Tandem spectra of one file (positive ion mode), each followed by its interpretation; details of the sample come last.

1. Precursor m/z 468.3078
strong (>30%): 184.0722 [C5H15NO4P+]
medium (5-30%): 81.0696 [C6H9+] 86.0960 [C5H12N+] 109.0962 119.0837 124.9979 126.0217 132.0050 144.9761 157.1022 187.1070 197.0191 285.2395 292.2329 349.1431 359.0734 391.1637 404.3337 423.1949 436.1710 468.3065 [precursor]
weak (<5%): 104.1042 165.0838 168.0501 224.1597 228.1444 259.0987 281.1454 291.1776 309.1305 384.2547 421.3703 424.3424 436.2234 447.1099 453.3260
Annotation: The ion is C22H47NO7P+. It comes off at 411 s.

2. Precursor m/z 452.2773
strong (>30%): 311.2577 [C19H35O3+ loss of C2H8NO4P]
medium (5-30%): 81.0681 149.0976 165.0655 201.9826 205.9894 251.1955 271.2027 280.2756 312.2611 357.2835 358.2903 384.1396 409.0470 419.3224 452.2786 [precursor]
weak (<5%): 83.0808 85.1018 89.0582 104.1090 107.0856 118.0839 135.0818 161.1198 170.0957 175.1334 181.0628 [C6H14O4P+] 203.0679 [C5H16O6P+] 262.1944 302.1270 306.2026 313.2705 387.2870 408.9538 415.0636 426.0869
Annotation: Fragments are those of a lysophosphatidylethanolamine. Mass fits LPE 16:1, C21H42NO7P, as [M+H]+. It comes off at 421 s.

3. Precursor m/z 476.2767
strong (>30%): 335.2578 [C21H35O3+ loss of C2H8NO4P] 336.2645 [C17H39NO3P+ loss of C6H4O4] 458.2690 474.2543 476.2748 [precursor]
medium (5-30%): 97.0994 111.0436 [C6H7O2+] 115.0384 [C5H7O3+] 118.0876 121.0985 135.1150 154.0067 163.1496 167.0494 [C12H7O+] 173.1287 179.0441 179.1414 182.1289 185.1296 201.1388 211.1335 [C12H19O3+] 261.2228 265.1079 267.1689 288.1524 291.1487 292.1406 356.0613 365.2163 413.1967 415.2194 417.2724 431.2183 [C21H36O7P+ loss of C2H7N] 446.0503 457.8079 459.3046
Annotation: Level 3: LPE 18:3 | C23H42NO7P | [M+H]+. It comes off at 428 s.

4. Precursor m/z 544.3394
strong (>30%): 184.0729 [C5H15NO4P+]
medium (5-30%): 104.1060 [C5H14NO+] 124.9991 [C2H6O4P+] 185.0764 542.3247 544.3406 [precursor]
weak (<5%): 86.0961 [C5H12N+] 166.0638 186.0761 405.7301 526.3282
Annotation: [M+H]+ of LPC 20:4, C28H50NO7P (rule-based lipid annotation). It comes off at 437 s.

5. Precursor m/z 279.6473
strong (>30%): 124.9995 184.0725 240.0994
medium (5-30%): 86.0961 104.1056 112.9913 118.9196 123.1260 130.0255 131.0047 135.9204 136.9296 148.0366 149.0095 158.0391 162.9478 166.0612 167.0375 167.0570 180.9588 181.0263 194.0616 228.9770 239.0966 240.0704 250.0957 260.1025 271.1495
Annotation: Not annotated. It comes off at 444 s.

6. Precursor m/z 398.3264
strong (>30%): 85.0281 [C4H5O2+] 398.3271 [precursor]
weak (<5%): 83.0519 86.0323 97.1020 107.0894 115.1117 127.0319 137.0634 144.1033 147.1121 151.1157 173.1251 180.9592 189.0924 199.1551 208.1224 209.1414 237.2260 258.7108 262.2509 264.1886 282.9441 285.2302 298.2238 306.2266 315.2305 317.1994 327.1538 339.1960 339.2301 339.2595 353.1548 357.9952 369.3330 379.3040
Annotation: The ion is C23H44NO4+. Class: Fatty Acyls. It comes off at 454 s.

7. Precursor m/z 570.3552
strong (>30%): 184.0733 [C5H15NO4P+]
medium (5-30%): 124.9996 [C2H6O4P+] 185.0764 568.3418 570.3563 [precursor]
weak (<5%): 86.0957 [C5H12N+] 104.1075 552.3448
Annotation: lysophosphatidylcholine; LPC 22:5; C30H52NO7P; [M+H]+. It comes off at 458 s.

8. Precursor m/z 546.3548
strong (>30%): 184.0733 [C5H15NO4P+] 546.3553 [precursor]
medium (5-30%): 104.1070 [C5H14NO+] 124.9995 [C2H6O4P+] 185.0771 544.3401
weak (<5%): 86.0959 186.0782
Annotation: [M+H]+ of LPC 20:3, C28H52NO7P (rule-based lipid annotation). It comes off at 461 s.

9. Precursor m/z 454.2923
strong (>30%): 313.2743 [C19H37O3+ loss of C2H8NO4P] 454.2945 [precursor]
medium (5-30%): 282.2783 [C18H36NO+ loss of C3H9O6P] 314.2781 393.2412 436.2837
weak (<5%): 83.0855 85.1011 95.0839 121.0980 142.0292 155.0117 216.0641 239.2368 257.2473 283.2829 315.2837 394.2443 436.2345 437.2851 452.2671
Annotation: Lipid: LPE 16:0 (C21H44NO7P, [M+H]+). Branching and the place of the chain on the backbone are not determined. It comes off at 461 s.

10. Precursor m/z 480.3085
strong (>30%): 339.2899 [C21H39O3+ loss of C2H8NO4P] 480.3087 [precursor]
medium (5-30%): 308.2953 [C20H38NO+ loss of C3H9O6P] 340.2933 419.2569 462.2984 [C23H45NO6P+ loss of H2O] 463.3000
weak (<5%): 83.0844 97.1021 104.1061 115.1119 121.1004 124.0153 125.0002 135.1156 142.0257 155.0106 173.1555 184.0730 198.0535 216.0623 [C5H15NO6P+] 265.2531 309.2968 341.2988 420.2556 464.3018
Annotation: LPE 18:1, C23H46NO7P, [M+H]+; lysophosphatidylethanolamine by its class-specific fragments. It comes off at 477 s.

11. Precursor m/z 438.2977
strong (>30%): 266.2844 [C18H36N+ loss of C3H9O6P] 438.2992 [precursor]
medium (5-30%): 267.2879 284.2945 [C18H38NO+ loss of C3H7O5P] 420.2881 [C21H43NO5P+ loss of H2O]
weak (<5%): 84.0817 98.9838 [H4O4P+] 142.0264 [C2H9NO4P+] 155.0105 [C3H8O5P+] 198.0518 [C5H13NO5P+] 221.2265 268.2903 285.2961 297.2812 364.2651 365.2647 395.2536 396.2608 397.2663 420.2034 421.2899
Annotation: Level 3: C21H44NO6P | [M+H]+ | LPE O-16:1 or isomer. It comes off at 477 s.

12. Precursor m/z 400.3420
strong (>30%): 85.0284 [C4H5O2+] 400.3430 [precursor]
medium (5-30%): 163.0743 [C10H11O2+]
weak (<5%): 86.0307 87.0342 95.0842 105.0313 109.1006 144.1026 [C7H14NO2+] 145.1055 239.2372 341.2706 342.2728 398.2430
Annotation: Level 3: CAR 16:0 | C23H45NO4 | [M+H]+. It comes off at 485 s.

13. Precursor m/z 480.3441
strong (>30%): 104.1068 [C5H14NO+] 480.3459 [precursor]
medium (5-30%): 86.0958 [C5H12N+] 124.9995 [C2H6O4P+] 181.0249 [C5H10O5P+] 184.0727 [C5H15NO4P+] 240.0982
weak (<5%): 83.0820 85.1036 105.1104 140.0670 166.0630 [C5H13NO3P+] 182.0301 185.0775 187.1568 189.1654 198.0537 214.1248 222.1328 241.1012 242.0981 245.1276 299.1412 319.2326 339.2922 379.1834 401.2191 429.3322 432.2532 435.2921 437.3231 464.2777 473.8094 477.3201 478.3139 478.3844
Annotation: C24H51NO6P+; most likely C24H50NO6P as [M+H]+. No structure assigned. Class: Glycerophospholipids. It comes off at 487 s.

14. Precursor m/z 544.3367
strong (>30%): 104.1066 [C5H14NO+] 184.0737 544.3375 [precursor]
medium (5-30%): 124.9980 146.9807 [C2H5NaO4P+] 485.2667 541.3331
weak (<5%): 81.0693 86.0599 [C4H8NO+] 86.0949 105.1083 156.0798 166.0601 179.1440 185.0791 198.9678 247.1673 288.1418 312.1575 321.1687 339.2906 340.2291 355.1863 363.2961 441.2362 475.2076 483.2433 486.2688 487.2692 498.4932 528.9836 529.3723 530.3474 541.8358 542.3265 542.7480
Annotation: The ion is C26H52NNaO7P+. Class: Glycerophospholipids. It comes off at 488 s.

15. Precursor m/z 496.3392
strong (>30%): 104.1077 [C5H14NO+] 184.0739 [C5H15NO4P+] 496.3399 [precursor]
medium (5-30%): 86.0959 [C5H12N+] 124.9990 [C2H6O4P+] 185.0743
weak (<5%): 109.0992 137.1323 153.0900 159.1158 161.0939 163.0173 166.0637 209.0462 258.1095 278.2852 293.7095 313.2741 [C19H37O3+ loss of C5H14NO4P] 314.2798 322.1667 337.2841 353.3108 354.1131 426.3669 433.3778 445.3206 453.2910 462.3651 462.7451 478.3309 479.3382 493.2502 493.3104 493.3791 494.2685 494.3317
Annotation: Level 3: LPC 16:0 | C24H50NO7P | [M+H]+. It comes off at 489 s.

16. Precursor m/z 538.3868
strong (>30%): 104.1062 [C5H14NO+] 184.0732 [C5H15NO4P+] 538.3876 [precursor]
medium (5-30%): 86.0963 [C5H12N+] 124.9981 185.0808 [C9H13O4+] 535.3220
weak (<5%): 95.0870 97.0674 107.0880 133.1012 [C10H13+] 182.9650 184.0000 185.0361 [C8H10O3P+] 193.1654 199.1190 222.1486 [C13H20NO2+] 231.0712 237.1147 246.0870 253.1429 289.7851 293.3076 305.1424 365.1563 376.7438 381.9469 408.3076 469.7152 505.7854 507.2991 520.5293 535.2444 536.2666 536.3228 536.3766
Annotation: lysophosphatidylcholine; LPC 19:0; C27H56NO7P; [M+H]+. It comes off at 491 s.

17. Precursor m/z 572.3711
strong (>30%): 104.1066 [C5H14NO+] 184.0736 [C5H15NO4P+] 572.3725 [precursor]
medium (5-30%): 86.0970 [C5H12N+] 124.9995 [C2H6O4P+] 185.0766 554.3644
weak (<5%): 105.1103 126.0032 166.0627 [C5H13NO3P+] 167.0658 186.0837 555.3633 570.3539
Annotation: LPC 22:4, C30H54NO7P, [M+H]+; lysophosphatidylcholine by its class-specific fragments. It comes off at 491 s.

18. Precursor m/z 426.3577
strong (>30%): 426.3579 [precursor]
medium (5-30%): 85.0281 [C4H5O2+]
weak (<5%): 86.0320 95.0855 [C7H11+] 135.1157 144.1001 247.2383 265.2536 283.1949 297.2055 367.2826 [C22H39O4+ loss of C3H9N]
Annotation: [M+H]+ of CAR 18:1, C25H47NO4; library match, given at the level the spectrum supports. Compound class: acylcarnitine. It comes off at 500 s.

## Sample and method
Organism or sample type: Homo sapiens
Acquired on: maXis 4G
Preparation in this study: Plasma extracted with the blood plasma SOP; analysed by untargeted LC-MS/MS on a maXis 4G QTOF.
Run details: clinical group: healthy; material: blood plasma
Title: Nobel twin study blood plasma
